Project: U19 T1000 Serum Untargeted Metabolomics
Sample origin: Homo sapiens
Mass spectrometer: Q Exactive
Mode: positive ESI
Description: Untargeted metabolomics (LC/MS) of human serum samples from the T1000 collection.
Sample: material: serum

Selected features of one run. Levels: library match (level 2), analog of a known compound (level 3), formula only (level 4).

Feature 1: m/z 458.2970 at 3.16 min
mz 378.1995 abund 7;
mz 247.1466 abund 8;
mz 179.9240 abund 7;
mz 161.0809 abund 9 (C7H13O4+);
mz 147.1019 abund 12 (C7H15O3+);
mz 133.0862 abund 12 (C6H13O3+);
mz 117.0548 abund 57 (C5H9O3+);
mz 103.0755 abund 20 (C5H11O2+);
mz 103.0392 abund 100 (C4H7O3+);
mz 101.0601 abund 8 (C5H9O2+);
mz 89.0599 abund 24 (C4H9O2+);
mz 86.9702 abund 7;
mz 69.9166 abund 7;
mz 59.0496 abund 59 (C3H7O+)
Interpretation: Ion C20H44NO10+, likely [M+NH4]+ of C20H40O10; structure open. Likely class: Carboxylic acids and derivatives.
Possible structures for C20H40O10 [M+NH4]+ (probability): 18% COC(=O)COCCOCCOCCOCCOCCOCCOCCOC(C)C; 3% CC(C)(C)OC(=O)COCCOCCOCCOCCOCCOCCOCCO; 3% COCCOCCOCCOCCOCCOCCOCCOCC(=O)OC(C)C (in silico); 76% none of these

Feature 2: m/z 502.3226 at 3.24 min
mz 383.3995 abund 10;
mz 215.2303 abund 8;
mz 191.0926 abund 9 (C8H15O5+);
mz 179.9075 abund 7;
mz 147.1019 abund 10 (C7H15O3+);
mz 147.0656 abund 13 (C6H11O4+);
mz 140.9010 abund 7;
mz 133.0865 abund 10 (C6H13O3+);
mz 117.0548 abund 23 (C5H9O3+);
mz 103.0755 abund 15 (C5H11O2+);
mz 103.0391 abund 100 (C4H7O3+);
mz 89.0599 abund 35 (C4H9O2+);
mz 87.0444 abund 10 (C4H7O2+);
mz 59.0497 abund 32 (C3H7O+)
Interpretation: Ion C22H48NO11+, likely [M+NH4]+ of C22H44O11; structure open. Likely class: Carboxylic acids and derivatives.
Possible structures for C22H44O11 [M+NH4]+ (probability): 17% CC(C)(C)OC(=O)COCCOCCOCCOCCOCCOCCOCCOCCO; 4% COCCOCCOCCOCCOCCOCCOCCOCCOCC(=O)OC(C)C (in silico); 79% none of these

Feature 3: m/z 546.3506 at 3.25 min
mz 465.7523 abund 8;
mz 194.1488 abund 7;
mz 164.1191 abund 8;
mz 147.1015 abund 8 (C7H15O3+);
mz 133.0863 abund 21 (C6H13O3+);
mz 128.9400 abund 7;
mz 117.0549 abund 26 (C5H9O3+);
mz 107.0510 abund 7;
mz 105.9692 abund 6;
mz 103.0755 abund 18 (C5H11O2+);
mz 103.0392 abund 100 (C4H7O3+);
mz 89.0598 abund 35 (C4H9O2+);
mz 87.0444 abund 12 (C4H7O2+);
mz 59.0497 abund 27 (C3H7O+)
Interpretation: Ion C24H52NO12+, likely [M+NH4]+ of C24H48O12; structure open.
Possible structures for C24H48O12 [M+NH4]+ (probability): 16% CC(C)(C)OC(=O)COCCOCCOCCOCCOCCOCCOCCOCCOCCO; 5% COCCOCCOCCOCCOCCOCCOCCOCCOCCOCC(=O)OC(C)C (in silico); 79% none of these

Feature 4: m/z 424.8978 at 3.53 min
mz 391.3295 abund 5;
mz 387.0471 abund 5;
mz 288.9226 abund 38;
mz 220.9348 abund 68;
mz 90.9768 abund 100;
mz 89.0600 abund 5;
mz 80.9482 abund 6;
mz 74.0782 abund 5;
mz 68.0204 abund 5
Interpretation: Unknown.

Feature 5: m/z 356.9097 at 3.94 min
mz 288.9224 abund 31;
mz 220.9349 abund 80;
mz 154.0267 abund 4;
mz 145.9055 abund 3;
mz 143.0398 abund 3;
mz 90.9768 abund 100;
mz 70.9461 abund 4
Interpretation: Unassigned.

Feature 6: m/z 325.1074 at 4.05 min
mz 325.1074 abund 4 (precursor);
mz 268.0690 abund 9;
mz 267.0655 abund 45 (C16H11O4+ (C3H6O lost));
mz 180.0376 abund 10;
mz 179.0343 abund 100 (C9H7O4+ (C10H10O lost));
mz 147.0808 abund 19 (C10H11O+ (C9H6O4 lost))
Interpretation: Ion C19H17O5+, likely [M+H]+ of C19H16O5; structure open. Likely class: Coumarins and derivatives.
Possible structures for C19H16O5 [M+H]+ (probability): 46% 6-hydroxywarfarin, CC(=O)CC(c1ccccc1)c1c(O)c2cc(O)ccc2oc1=O; 25% 7-Hydroxywarfarin, CC(=O)CC(c1ccccc1)c1c(O)c2ccc(O)cc2oc1=O; 17% R-8-Hydroxywarfarin, CC(=O)CC(c1ccccc1)c1c(O)c2cccc(O)c2oc1=O; 12% none of these

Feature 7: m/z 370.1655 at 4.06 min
mz 326.1111 abund 6;
mz 325.1074 abund 31 (C19H17O5+ (C2H7N lost));
mz 268.0689 abund 8;
mz 267.0655 abund 36 (C16H11O4+ (C5H13NO lost));
mz 180.0378 abund 10;
mz 179.0343 abund 100 (C9H7O4+ (C12H17NO lost));
mz 147.0808 abund 15 (C10H11O+)
Interpretation: Composition C21H24NO5+; not identified further.

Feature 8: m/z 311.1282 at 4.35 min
mz 294.1209 abund 15;
mz 293.1176 abund 61 (C19H17O3+ (H2O lost));
mz 252.0740 abund 7;
mz 251.0706 abund 39 (C16H11O3+ (C3H8O lost));
mz 215.0708 abund 6 (C13H11O3+ (C6H8O lost));
mz 189.0551 abund 22 (C11H9O3+ (C8H10O lost));
mz 176.0427 abund 11;
mz 175.0394 abund 100 (C10H7O3+ (C9H12O lost));
mz 163.0392 abund 22 (C9H7O3+ (C10H12O lost));
mz 131.0860 abund 9 (C10H11+ (C9H8O4 lost));
mz 119.0859 abund 7 (C9H11+ (C10H8O4 lost));
mz 107.0493 abund 3;
mz 105.0701 abund 27 (C8H9+);
mz 91.0544 abund 13 (C7H7+)
Interpretation: Composition C19H19O4+; not identified further. Likely class: Coumarins and derivatives.

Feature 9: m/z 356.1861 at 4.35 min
mz 311.1282 abund 22 (C19H19O4+ (C2H7N lost));
mz 294.1209 abund 23;
mz 293.1176 abund 100 (C19H17O3+ (C2H9NO lost));
mz 252.0739 abund 6;
mz 251.0706 abund 33;
mz 215.0707 abund 6 (C13H11O3+ (C8H15NO lost));
mz 189.0551 abund 18 (C11H9O3+ (C10H17NO lost));
mz 176.0427 abund 9;
mz 175.0394 abund 76 (C10H7O3+ (C11H19NO lost));
mz 163.0392 abund 28 (C9H7O3+ (C12H19NO lost));
mz 131.0859 abund 8 (C10H11+);
mz 119.0859 abund 7 (C9H11+);
mz 105.0701 abund 16 (C8H9+);
mz 91.0543 abund 8 (C7H7+)
Interpretation: Ion C21H26NO4+, likely [M+NH4]+ of C21H22O4; structure open.

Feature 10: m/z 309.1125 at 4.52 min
mz 309.1124 abund 7 (precursor);
mz 252.0739 abund 12;
mz 251.0706 abund 61 (C16H11O3+ (C3H6O lost));
mz 191.0343 abund 4 (C10H7O4+ (C9H10 lost));
mz 164.0424 abund 11;
mz 163.0391 abund 100 (C9H7O3+ (C10H10O lost));
mz 147.0808 abund 20 (C10H11O+ (C9H6O3 lost))
Interpretation: Composition C19H17O4+; not identified further. Likely class: Coumarins and derivatives.

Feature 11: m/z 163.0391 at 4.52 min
mz 163.0392 abund 100 (precursor);
mz 122.0318 abund 1;
mz 121.0287 abund 11 (C7H5O2+ (C2H2O lost));
mz 119.0495 abund 1 (C8H7O+ (CO2 lost));
mz 95.0493 abund 2;
mz 91.0544 abund 3 (C7H7+ (C2O3 lost));
mz 68.9975 abund 1 (C3HO2+ (C6H6O lost))
Interpretation: Composition C9H7O3+; not identified further. Likely class: Coumarins and derivatives.

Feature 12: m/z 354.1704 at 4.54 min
mz 310.1158 abund 11;
mz 309.1125 abund 49 (C19H17O4+ (C2H7N lost));
mz 252.0739 abund 8;
mz 251.0706 abund 44 (C16H11O3+ (C5H13NO lost));
mz 164.0425 abund 9;
mz 163.0392 abund 100 (C9H7O3+ (C12H17NO lost));
mz 147.0808 abund 19 (C10H11O+)
Interpretation: Tentative composition C21H24NO4+.

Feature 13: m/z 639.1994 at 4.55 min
mz 594.3849 abund 6;
mz 468.0505 abund 5;
mz 332.0979 abund 13;
mz 331.0945 abund 100 (C19H16NaO4+);
mz 309.7993 abund 5;
mz 243.7622 abund 6;
mz 214.0763 abund 5;
mz 151.9708 abund 5;
mz 147.1023 abund 7 (C7H15O3+);
mz 133.0867 abund 5;
mz 94.1037 abund 5;
mz 89.0598 abund 24;
mz 79.1112 abund 5;
mz 59.0496 abund 25 (C3H7O+)
Interpretation: Ion C38H32NaO8+, likely [2M+Na]+ of C19H16O4; structure open. Likely class: Coumarins and derivatives. This ion alone may not settle the call.

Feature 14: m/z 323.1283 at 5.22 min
mz 323.1282 abund 6 (precursor);
mz 291.1020 abund 6 (C19H15O3+ (CH4O lost));
mz 252.0740 abund 18;
mz 251.0706 abund 100 (C16H11O3+ (C4H8O lost));
mz 191.0344 abund 5 (C10H7O4+ (C10H12 lost));
mz 73.0652 abund 14 (C4H9O+)
Interpretation: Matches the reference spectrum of Pyranocoumarin. Formula C20H18O4, ion [M+H]+, structure COC1(C)CC(c2ccccc2)c2c(c3ccccc3oc2=O)O1. (Coumarins and derivatives)
